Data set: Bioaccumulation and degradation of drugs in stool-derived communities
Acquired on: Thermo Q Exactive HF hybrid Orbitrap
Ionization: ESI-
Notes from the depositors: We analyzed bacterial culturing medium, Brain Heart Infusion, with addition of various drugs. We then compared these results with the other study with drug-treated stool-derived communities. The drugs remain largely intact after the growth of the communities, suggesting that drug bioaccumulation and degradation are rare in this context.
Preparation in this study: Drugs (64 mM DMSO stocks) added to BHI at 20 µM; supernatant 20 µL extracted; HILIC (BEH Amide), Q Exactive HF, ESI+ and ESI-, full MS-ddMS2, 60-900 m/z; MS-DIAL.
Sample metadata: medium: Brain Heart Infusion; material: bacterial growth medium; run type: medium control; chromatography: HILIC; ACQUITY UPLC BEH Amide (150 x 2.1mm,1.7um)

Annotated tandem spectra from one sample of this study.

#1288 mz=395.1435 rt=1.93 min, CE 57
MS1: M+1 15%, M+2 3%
67.953 <28> 127.051 <33>[C5H7N2O2-] 133.127 <34>
172.156 <33> 197.068 <100>[C7H9N4O3-]
What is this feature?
Composition C14H19N8O6-; not identified further. Another ion of the same compound would help confirm this. (p = 0.97)

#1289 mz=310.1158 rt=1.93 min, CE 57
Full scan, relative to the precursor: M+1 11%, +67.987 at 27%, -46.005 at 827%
50.897 <4> 66.009 <12> 66.019 <4>
133.015 <43> 178.073 <87>[C7H8N5O-] 301.014 <4>
310.117 <100>[precursor]
Which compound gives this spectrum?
Composition C12H16N5O5-; not identified further. (p = 0.99)

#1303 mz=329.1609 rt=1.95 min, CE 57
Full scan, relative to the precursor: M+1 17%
62.039 <3> 71.013 <5>[C3H3O2-] 75.008 <24>[C2H3O3-]
85.029 <17>[C4H5O2-] 113.024 <6>[C5H5O3-] 141.070 <4>[C11H9-]
151.984 <4> 329.161 <100>[precursor]
Identity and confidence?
Ion C16H25O7-, likely [M-H]- of C16H26O7; structure open. (p = 0.94).
Ranked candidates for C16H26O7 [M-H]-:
- CC1(C)C2CCC1(C)C(OC1OC(C(=O)O)C(O)C(O)C1O)C2: 0.17
- none of these: 0.83

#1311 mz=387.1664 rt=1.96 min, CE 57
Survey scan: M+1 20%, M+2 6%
59.013 <17>[C2H3O2-] 71.013 <20>[C3H3O2-] 75.008 <12>[C2H3O3-]
85.029 <14>[C4H5O2-] 87.008 <9>[C3H3O3-] 113.023 <19>[C5H5O3-]
195.202 <9> 347.344 <8> 387.166 <100>[precursor]
What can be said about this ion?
Composition C18H27O9-; not identified further. (p = 0.91)

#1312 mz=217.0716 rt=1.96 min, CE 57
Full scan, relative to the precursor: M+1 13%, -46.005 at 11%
71.013 <5>[C3H3O2-] 84.010 <4> 91.865 <5>
93.034 <27>[C6H5O-] 127.040 <12>[C6H7O3- (C3H6O3 lost)] 173.045 <11>[C7H9O5- (C2H4O lost)]
217.071 <100>[precursor]
Annotation?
Composition C9H13O6-; not identified further. (p = 0.98)

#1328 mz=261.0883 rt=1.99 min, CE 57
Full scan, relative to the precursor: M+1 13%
74.024 <100>[C2H4NO2-] 98.024 <22>[C4H4NO2-] 113.873 <8>
116.034 <60>[C4H6NO3-] 128.035 <12>[C5H6NO3-] 132.044 <39>[C8H6NO-]
140.138 <11> 201.067 <13>[C11H9N2O2- (C2H4O2 lost)] 261.088 <62>[precursor]
What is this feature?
Composition C13H13N2O4-; not identified further. (p = 1.00)

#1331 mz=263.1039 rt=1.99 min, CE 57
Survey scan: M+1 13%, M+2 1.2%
84.045 <3>[C4H6NO-] 109.040 <4>[C5H5N2O-] 125.035 <3>[C5H5N2O2-]
127.050 <16>[C5H7N2O2-] 128.034 <6>[C5H6NO3- (piece *C(CCC(N)=O)C(=O)O)] 145.061 <100>[C5H9N2O3- (piece *NC(CCC(N)=O)C(=O)O)]
263.104 <21>[precursor]
Annotation?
Neutral formula C13H16N2O4 ([M-H]-); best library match Phenylacetylglutamine, SMILES NC(=O)CCC(NC(=O)Cc1ccccc1)C(=O)O.

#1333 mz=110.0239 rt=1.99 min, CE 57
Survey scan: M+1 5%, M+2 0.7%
65.998 <99>[C3NO- (C2H4O lost)] 68.013 <25>[C3H2NO- (C2H2O lost)] 68.997 <50>[C3HO2- (C2H3N lost)]
81.021 <2> 82.029 <5>[C4H4NO- (CO lost)] 93.021 <5>
96.008 <34>[C4H2NO2- (CH2 lost)] 110.024 <100>[precursor]
What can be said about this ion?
Ion C5H4NO2-, likely [M-H]- of C5H5NO2; structure open. (p = 0.99).
Ranked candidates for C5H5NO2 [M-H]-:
- N-Methylmaleimide, CN1C(=O)C=CC1=O: 0.28
- none of these: 0.72

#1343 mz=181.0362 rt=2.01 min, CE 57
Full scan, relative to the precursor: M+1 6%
69.009 <7>[C2HN2O-] 83.024 <9>[C3H3N2O- (C3H2N2O2 lost)] 96.019 <5>[C3H2N3O- (C3H3NO2 lost)]
110.035 <1>[C4H4N3O- (C2HNO2 lost)] 122.023 <2> 138.005 <1>
138.030 <42>[C5H4N3O2- (HNCO lost)] 142.025 <1> 181.036 <100>[precursor]
Annotation?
C6H6N4O3, seen as [M-H]-. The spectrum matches 1-methyluric acid, Cn1c(O)nc2[nH]c(O)nc2c1=O (MSI level 2).

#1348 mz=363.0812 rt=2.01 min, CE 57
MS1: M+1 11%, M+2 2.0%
69.008 <4> 83.024 <3> 96.020 <3>
138.030 <17>[C5H4N3O2-] 181.036 <100>[C6H5N4O3-]
What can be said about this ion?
Composition C12H11N8O6-; not identified further. Likely class: Imidazopyrimidines. (p = 0.98)

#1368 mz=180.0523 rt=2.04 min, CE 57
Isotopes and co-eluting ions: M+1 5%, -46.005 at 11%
66.009 <22> 79.017 <2> 92.025 <11>[C4H2N3- (C2H4N2O2 lost)]
110.020 <2> 110.036 <2> 122.023 <14>
135.006 <2> 135.031 <66>[C5H3N4O- (CH3NO lost)] 137.022 <4>
137.046 <7>[C5H5N4O- (HNCO lost)] 163.026 <21> 165.028 <11>
180.052 <100>[precursor]
What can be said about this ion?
Composition C6H6N5O2-; not identified further. (p = 1.00)

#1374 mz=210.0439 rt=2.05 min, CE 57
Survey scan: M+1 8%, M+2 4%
79.956 <50> 80.964 <7>[HO3S-] 106.980 <11>[C2H3O3S-]
124.007 <42>[C2H6NO3S- (C4H6O2 lost)] 152.002 <19>[C3H6NO4S- (C3H6O lost)] 210.044 <100>[precursor]
What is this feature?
Ion C6H12NO5S-, likely [M-H]- of C6H13NO5S; structure open. (p = 0.99).
Ranked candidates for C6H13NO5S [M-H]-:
- 2-(2-hydroxybutanoylamino)ethanesulfonic acid, CCC(O)C(=O)NCCS(=O)(=O)O (in silico): 0.05
- CC(C)(O)C(=O)NCCS(=O)(=O)O (in silico): 0.05
- none of these: 0.90

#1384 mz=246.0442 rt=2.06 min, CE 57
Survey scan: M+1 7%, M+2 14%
79.956 <39> 85.984 <8> 93.034 <11>[C6H5O-]
117.037 <14>[C5H9OS-] 121.029 <61>[C7H5O2-] 151.063 <67>
166.087 <34>[C9H12NO2- (SO3 lost)] 180.943 <10> 246.044 <100>[precursor]
What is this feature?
Ion C9H12NO5S-; neutral C9H13NO5S, RDBE 4; structure open.

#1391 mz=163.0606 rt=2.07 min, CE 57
59.013 <44>[C2H3O2-] 83.049 <97>[C5H7O- (CH4O4 lost)] 85.029 <26>[C4H5O2- (C2H6O3 lost)]
87.044 <69>[C4H7O2- (C2H4O3 lost)] 115.030 <30> 115.040 <80>[C5H7O3- (CH4O2 lost)]
118.992 <49> 145.050 <86>[C6H9O4- (H2O lost)] 150.806 <31>
163.061 <100>[precursor]
What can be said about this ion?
Composition C6H11O5-; not identified further. (p = 1.00)

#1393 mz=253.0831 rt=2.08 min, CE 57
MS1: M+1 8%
127.051 <15>[C5H7N2O2-] 128.035 <8>[C5H6NO3-] 145.061 <100>[C5H9N2O3-]
191.917 <5> 253.083 <18>[precursor]
Annotation?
Ion C11H13N2O5-, likely [M-H]- of C11H14N2O5; structure open. Likely class: Carboxylic acids and derivatives. (p = 0.98).
Ranked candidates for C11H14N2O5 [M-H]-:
- 5-amino-2-[[2-(furan-2-yl)acetyl]amino]-5-oxopentanoic acid, NC(=O)CCC(NC(=O)Cc1ccco1)C(=O)O (in silico): 0.16
- NC(CCC(=O)NC1CC(=O)C=CC1=O)C(=O)O (in silico): 0.03
- none of these: 0.81

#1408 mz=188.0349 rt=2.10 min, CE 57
61.987 <7> 99.925 <4> 141.867 <16>
144.045 <100>[C9H6NO- (CO2 lost)] 159.878 <14> 188.035 <5>[precursor]
What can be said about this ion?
Ion C10H6NO3-, likely [M-H]- of C10H7NO3; structure open. (p = 0.95).
Ranked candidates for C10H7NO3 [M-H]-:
- Kynurenic acid, O=C(O)c1cc(=O)c2ccccc2[nH]1: 0.34
- 4-oxo-1H-quinoline-3-carboxylic acid, O=C(O)c1cnc2ccccc2c1O: 0.04
- none of these: 0.62

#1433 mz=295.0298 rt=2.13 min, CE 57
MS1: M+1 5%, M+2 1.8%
68.995 <9>[CF3-] 75.975 <5> 95.103 <5>
104.943 <6> 110.035 <5> 113.023 <9>
119.049 <17> 181.036 <100>
Annotation?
Ion C8H6F3N4O5-, likely [M+CF3COO]- of C6H6N4O3; structure open. Another ion of the same compound would help confirm this. (p = 0.93)

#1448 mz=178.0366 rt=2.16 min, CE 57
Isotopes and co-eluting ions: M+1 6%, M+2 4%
54.918 <5> 135.031 <70>[C5H3N4O- (HNCO lost)] 160.026 <9>
178.036 <100>[precursor]
What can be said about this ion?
Ion C6H4N5O2-, likely [M-H]- of C6H5N5O2; structure open. (p = 0.98).
Ranked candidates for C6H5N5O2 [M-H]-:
- Xanthopterin, Nc1nc(O)c2[nH]c(=O)cnc2n1: 0.44
- Isoxanthopterin, N=c1nc(O)c2ncc(O)nc2[nH]1: 0.18
- none of these: 0.38

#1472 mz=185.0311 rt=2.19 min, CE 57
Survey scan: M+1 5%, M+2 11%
69.009 <7>[C2HN2O-] 70.926 <4> 71.024 <15>[C2H3N2O-]
97.004 <100>[C3HN2O2- (C2H4N2O2 lost)] 99.019 <23>[C3H3N2O2- (C2H2N2O2 lost)] 114.030 <38>[C3H4N3O2- (C2HNO2 lost)]
140.009 <29>[C4H2N3O3- (CH3NO lost)] 142.025 <77>[C4H4N3O3- (HNCO lost)] 156.100 <4>
159.930 <5>
Which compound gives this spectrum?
Best ion formula, uncertain: C5H5N4O4-. (p = 0.80)

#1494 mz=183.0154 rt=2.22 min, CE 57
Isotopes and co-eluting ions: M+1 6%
69.008 <61>[C2HN2O-] 80.009 <3> 94.916 <8>
96.019 <95>[C3H2N3O- (C2HNO3 lost)] 97.003 <100>[C3HN2O2- (C2H2N2O2 lost)] 107.074 <3>
111.868 <3> 112.015 <9>[C3H2N3O2- (C2HNO2 lost)] 112.998 <31>[C3HN2O3- (C2H2N2O lost)]
116.944 <3> 138.906 <3> 139.025 <17>[C4H3N4O2- (CO2 lost)]
140.009 <54>[C4H2N3O3- (HNCO lost)] 183.016 <70>[precursor]
What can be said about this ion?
Ion C5H3N4O4-, likely [M-H]- of C5H4N4O4; structure open. (p = 1.00).
Ranked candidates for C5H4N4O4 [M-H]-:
- 5-Hydroxyisourate, O=C1N=C(O)C2(O)NC(O)=NC2=N1: 0.30
- 1,3,6,8-Tetraazaspiro[4.4]nonane-2,4,7,9-tetrone, O=C1NC(=O)C2(N1)NC(=O)NC2=O: 0.16
- 1-hydroxy-7,9-dihydro-3H-purine-2,6,8-trione, O=c1[nH]c2[nH]c(=O)n(O)c(=O)c2[nH]1: 0.09
- O=C1NC(=O)C23NC(=O)NC2(N1)O3: 0.07
- 8,8-dihydroxy-3H-purine-2,6-dione, O=c1[nH]c(=O)c2c([nH]1)=NC(O)(O)N=2: 0.06
- none of these: 0.32
